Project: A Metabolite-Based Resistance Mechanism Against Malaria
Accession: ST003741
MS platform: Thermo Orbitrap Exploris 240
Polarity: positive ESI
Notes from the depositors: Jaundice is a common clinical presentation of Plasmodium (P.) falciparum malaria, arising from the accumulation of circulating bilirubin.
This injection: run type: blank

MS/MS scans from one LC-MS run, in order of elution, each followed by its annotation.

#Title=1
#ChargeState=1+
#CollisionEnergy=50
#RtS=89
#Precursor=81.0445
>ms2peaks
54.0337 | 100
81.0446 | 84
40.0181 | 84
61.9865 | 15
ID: The ion is C4H5N2+. Confidence 0.97.
Assigned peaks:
40.0181 = C2H2N+ (C2H3N lost)
54.0337 = C3H4N+ (HCN lost)
81.0446 = C4H5N2+ precursor

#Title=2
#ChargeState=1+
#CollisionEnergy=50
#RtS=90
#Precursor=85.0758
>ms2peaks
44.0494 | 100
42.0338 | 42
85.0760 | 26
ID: The ion is C4H9N2+. Confidence 0.99.
Assigned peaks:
42.0338 = C2H4N+ (C2H5N lost)
44.0494 = C2H6N+ (C2H3N lost)
85.0760 = C4H9N2+ precursor

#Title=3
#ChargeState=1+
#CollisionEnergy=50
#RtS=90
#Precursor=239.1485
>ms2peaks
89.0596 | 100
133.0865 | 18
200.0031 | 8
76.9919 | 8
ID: Ion C10H23O6+, likely [M+H]+ of C10H22O6; structure open. Confidence 0.90.
Assigned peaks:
89.0596 = C4H9O2+
133.0865 = C6H13O3+
Ranked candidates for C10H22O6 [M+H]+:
0.37 pentaethylene glycol, OCCOCCOCCOCCOCCO
0.63 none of these

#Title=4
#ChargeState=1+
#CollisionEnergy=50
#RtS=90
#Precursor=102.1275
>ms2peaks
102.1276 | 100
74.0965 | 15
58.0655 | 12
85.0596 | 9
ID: The ion is C6H16N+. Likely class: Organonitrogen compounds. Confidence 1.00.
Assigned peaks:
58.0655 = C3H8N+ (C3H8 lost)
74.0965 = C4H12N+ (C2H4 lost)
102.1276 = C6H16N+ precursor
Ranked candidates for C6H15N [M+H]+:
0.30 Triethylamine, CCN(CC)CC
0.15 hexylamine, CCCCCCN
0.55 none of these

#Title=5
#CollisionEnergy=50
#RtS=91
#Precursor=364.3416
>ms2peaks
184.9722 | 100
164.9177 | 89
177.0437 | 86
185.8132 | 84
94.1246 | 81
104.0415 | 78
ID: No confident match or formula.

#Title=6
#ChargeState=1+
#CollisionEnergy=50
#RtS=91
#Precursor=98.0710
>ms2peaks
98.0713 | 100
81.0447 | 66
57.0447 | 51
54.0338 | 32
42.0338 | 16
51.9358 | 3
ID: The ion is C4H8N3+. Confidence 1.00.
Assigned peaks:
42.0338 = C2H4N+ (C2H4N2 lost)
54.0338 = C3H4N+ (CH4N2 lost)
57.0447 = C2H5N2+ (C2H3N lost)
81.0447 = C4H5N2+ (NH3 lost)
98.0713 = C4H8N3+ precursor

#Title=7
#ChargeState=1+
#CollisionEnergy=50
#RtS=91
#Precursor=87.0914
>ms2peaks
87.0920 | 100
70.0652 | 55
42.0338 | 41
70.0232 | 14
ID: The ion is C4H11N2+. Confidence 0.90.
Assigned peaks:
42.0338 = C2H4N+ (C2H7N lost)
70.0652 = C4H8N+ (NH3 lost)
87.0920 = C4H11N2+ precursor

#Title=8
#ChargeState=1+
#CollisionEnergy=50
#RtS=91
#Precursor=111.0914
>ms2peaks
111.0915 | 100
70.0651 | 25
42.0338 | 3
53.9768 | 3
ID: The ion is C6H11N2+. Confidence 0.98.
Assigned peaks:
42.0338 = C2H4N+ (C4H7N lost)
70.0651 = C4H8N+ (C2H3N lost)
111.0915 = C6H11N2+ precursor

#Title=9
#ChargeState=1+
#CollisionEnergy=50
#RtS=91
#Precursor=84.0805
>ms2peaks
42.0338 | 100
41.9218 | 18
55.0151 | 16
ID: The ion is C5H10N+. Possibly formed in the source. Confidence 1.00.
Assigned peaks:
42.0338 = C2H4N+ (C3H6 lost)

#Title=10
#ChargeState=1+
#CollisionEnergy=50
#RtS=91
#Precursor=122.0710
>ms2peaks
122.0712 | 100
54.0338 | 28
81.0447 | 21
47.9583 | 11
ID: The ion is C6H8N3+. Confidence 1.00.
Assigned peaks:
54.0338 = C3H4N+ (C3H4N2 lost)
81.0447 = C4H5N2+ (C2H3N lost)
122.0712 = C6H8N3+ precursor

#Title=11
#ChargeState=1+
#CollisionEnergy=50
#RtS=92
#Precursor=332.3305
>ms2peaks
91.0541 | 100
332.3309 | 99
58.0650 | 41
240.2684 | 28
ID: Benzyl-dimethyl-tetradecylammonium, CCCCCCCCCCCCCC[N+](C)(C)Cc1ccccc1 or a close isomer (C23H42N, [M]+). Likely class: Benzene and substituted derivatives. Confidence 0.97.
Assigned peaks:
58.0650 = C3H8N+
91.0541 = C7H7+
240.2684 = C16H34N+ (C7H8 lost)
332.3309 = C23H42N+ precursor
Ranked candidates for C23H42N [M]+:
0.97 Benzyl-dimethyl-tetradecylammonium, CCCCCCCCCCCCCC[N+](C)(C)Cc1ccccc1
0.03 none of these

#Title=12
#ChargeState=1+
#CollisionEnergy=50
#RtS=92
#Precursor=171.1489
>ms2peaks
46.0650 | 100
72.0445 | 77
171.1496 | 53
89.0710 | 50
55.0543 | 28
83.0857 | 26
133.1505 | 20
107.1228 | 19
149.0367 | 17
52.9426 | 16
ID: 3-Cyclohexyl-1,1-dimethylurea, CN(C)C(=O)NC1CCCCC1 or a close isomer (C9H18N2O, [M+H]+). Likely class: Organic carbonic acids and derivatives. Confidence 0.94.
Assigned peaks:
46.0650 = C2H8N+
55.0543 = C4H7+
72.0445 = C3H6NO+ (C6H13N lost)
83.0857 = C6H11+ (C3H8N2O lost)
89.0710 = C3H9N2O+ (C6H10 lost)
171.1496 = C9H19N2O+ precursor
Ranked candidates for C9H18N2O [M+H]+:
0.45 3-Cyclohexyl-1,1-dimethylurea, CN(C)C(=O)NC1CCCCC1
0.55 none of these

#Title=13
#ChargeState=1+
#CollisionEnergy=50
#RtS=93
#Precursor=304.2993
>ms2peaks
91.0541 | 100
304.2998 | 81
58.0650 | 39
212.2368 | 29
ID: Benzododecinium, CCCCCCCCCCCC[N+](C)(C)Cc1ccccc1 or a close isomer (C21H38N, [M]+). Likely class: Benzene and substituted derivatives. Confidence 0.97.
Assigned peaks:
58.0650 = C3H8N+
91.0541 = C7H7+
212.2368 = C14H30N+ (C7H8 lost)
304.2998 = C21H38N+ precursor
Ranked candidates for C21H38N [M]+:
0.97 Benzododecinium, CCCCCCCCCCCC[N+](C)(C)Cc1ccccc1
0.03 none of these

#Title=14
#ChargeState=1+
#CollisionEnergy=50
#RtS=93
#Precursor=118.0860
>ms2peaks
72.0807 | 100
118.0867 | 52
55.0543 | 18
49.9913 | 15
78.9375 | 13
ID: The ion is C5H12NO2+. Likely class: Carboxylic acids and derivatives. Confidence 1.00.
Assigned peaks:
55.0543 = C4H7+ (CH5NO2 lost)
72.0807 = C4H10N+ (CH2O2 lost)
118.0867 = C5H12NO2+ precursor

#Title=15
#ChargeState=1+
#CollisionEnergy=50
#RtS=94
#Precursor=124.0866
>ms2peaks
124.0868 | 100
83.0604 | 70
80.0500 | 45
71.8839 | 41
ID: The ion is C6H10N3+. Confidence 0.99.
Assigned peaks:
80.0500 = C5H6N+ (CH4N2 lost)
83.0604 = C4H7N2+ (C2H3N lost)
124.0868 = C6H10N3+ precursor

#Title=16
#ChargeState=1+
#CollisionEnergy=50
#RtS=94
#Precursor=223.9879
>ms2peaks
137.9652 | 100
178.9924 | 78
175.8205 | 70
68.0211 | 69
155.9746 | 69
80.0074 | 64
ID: Unassigned.

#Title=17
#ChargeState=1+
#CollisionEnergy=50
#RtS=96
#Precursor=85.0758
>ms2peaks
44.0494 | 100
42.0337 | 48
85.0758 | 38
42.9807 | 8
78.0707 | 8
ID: The ion is C4H9N2+. Confidence 0.98.
Assigned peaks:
42.0337 = C2H4N+ (C2H5N lost)
44.0494 = C2H6N+ (C2H3N lost)
85.0758 = C4H9N2+ precursor

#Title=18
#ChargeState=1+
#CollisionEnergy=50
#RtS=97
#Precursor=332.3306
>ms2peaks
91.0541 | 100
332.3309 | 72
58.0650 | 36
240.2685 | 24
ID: Benzyl-dimethyl-tetradecylammonium, CCCCCCCCCCCCCC[N+](C)(C)Cc1ccccc1 or a close isomer (C23H42N, [M]+). Likely class: Benzene and substituted derivatives. Confidence 0.97.
Assigned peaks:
58.0650 = C3H8N+
91.0541 = C7H7+
240.2685 = C16H34N+ (C7H8 lost)
332.3309 = C23H42N+ precursor
Ranked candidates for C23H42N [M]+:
0.97 Benzyl-dimethyl-tetradecylammonium, CCCCCCCCCCCCCC[N+](C)(C)Cc1ccccc1
0.03 none of these

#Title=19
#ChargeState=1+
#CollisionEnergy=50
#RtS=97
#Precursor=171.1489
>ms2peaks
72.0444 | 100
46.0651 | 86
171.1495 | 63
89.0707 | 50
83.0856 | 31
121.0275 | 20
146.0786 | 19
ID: [M+H]+ of C9H18N2O: 3-Cyclohexyl-1,1-dimethylurea, CN(C)C(=O)NC1CCCCC1. Likely class: Organic carbonic acids and derivatives. Confidence 0.90.
Assigned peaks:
46.0651 = C2H8N+
72.0444 = C3H6NO+ (C6H13N lost)
83.0856 = C6H11+ (piece *C1CCCCC1)
89.0707 = C3H9N2O+ (C6H10 lost)
171.1495 = C9H19N2O+ precursor
Ranked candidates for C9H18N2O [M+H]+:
0.90 3-Cyclohexyl-1,1-dimethylurea, CN(C)C(=O)NC1CCCCC1
0.10 none of these

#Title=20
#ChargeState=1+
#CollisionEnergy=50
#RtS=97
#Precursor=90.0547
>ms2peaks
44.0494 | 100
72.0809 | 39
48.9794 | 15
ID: The ion is C3H8NO2+. Confidence 1.00.
Assigned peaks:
44.0494 = C2H6N+ (CH2O2 lost)

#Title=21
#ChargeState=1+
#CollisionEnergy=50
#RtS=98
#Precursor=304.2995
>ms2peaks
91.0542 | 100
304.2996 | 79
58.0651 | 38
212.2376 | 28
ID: Benzododecinium, CCCCCCCCCCCC[N+](C)(C)Cc1ccccc1 or a close isomer (C21H38N, [M]+). Likely class: Benzene and substituted derivatives. Confidence 0.97.
Assigned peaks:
58.0651 = C3H8N+
91.0542 = C7H7+
212.2376 = C14H30N+ (C7H8 lost)
304.2996 = C21H38N+ precursor
Ranked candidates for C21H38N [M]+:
0.97 Benzododecinium, CCCCCCCCCCCC[N+](C)(C)Cc1ccccc1
0.03 none of these

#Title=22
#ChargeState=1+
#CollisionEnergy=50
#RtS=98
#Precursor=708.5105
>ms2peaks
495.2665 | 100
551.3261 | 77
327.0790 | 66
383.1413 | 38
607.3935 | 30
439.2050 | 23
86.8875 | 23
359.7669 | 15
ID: No confident match or formula.

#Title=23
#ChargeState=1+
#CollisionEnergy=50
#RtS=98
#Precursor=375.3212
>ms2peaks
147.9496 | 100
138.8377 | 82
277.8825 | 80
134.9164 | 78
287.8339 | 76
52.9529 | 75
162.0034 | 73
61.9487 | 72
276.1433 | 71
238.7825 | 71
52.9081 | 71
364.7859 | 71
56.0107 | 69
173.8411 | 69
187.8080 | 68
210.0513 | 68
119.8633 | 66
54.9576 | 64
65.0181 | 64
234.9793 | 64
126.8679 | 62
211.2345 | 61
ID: Unassigned.

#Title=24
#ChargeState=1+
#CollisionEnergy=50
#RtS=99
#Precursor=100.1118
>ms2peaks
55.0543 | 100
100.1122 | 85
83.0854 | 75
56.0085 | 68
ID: The ion is C6H14N+. Confidence 1.00.
Assigned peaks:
55.0543 = C4H7+ (C2H7N lost)
83.0854 = C6H11+ (NH3 lost)
100.1122 = C6H14N+ precursor

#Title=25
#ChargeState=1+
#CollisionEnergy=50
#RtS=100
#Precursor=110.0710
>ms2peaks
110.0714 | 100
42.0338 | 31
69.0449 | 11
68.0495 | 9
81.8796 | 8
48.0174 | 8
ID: The ion is C5H8N3+. Confidence 0.98.
Assigned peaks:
42.0338 = C2H4N+ (C3H4N2 lost)
68.0495 = C4H6N+ (CH2N2 lost)
69.0449 = C3H5N2+ (C2H3N lost)
110.0714 = C5H8N3+ precursor
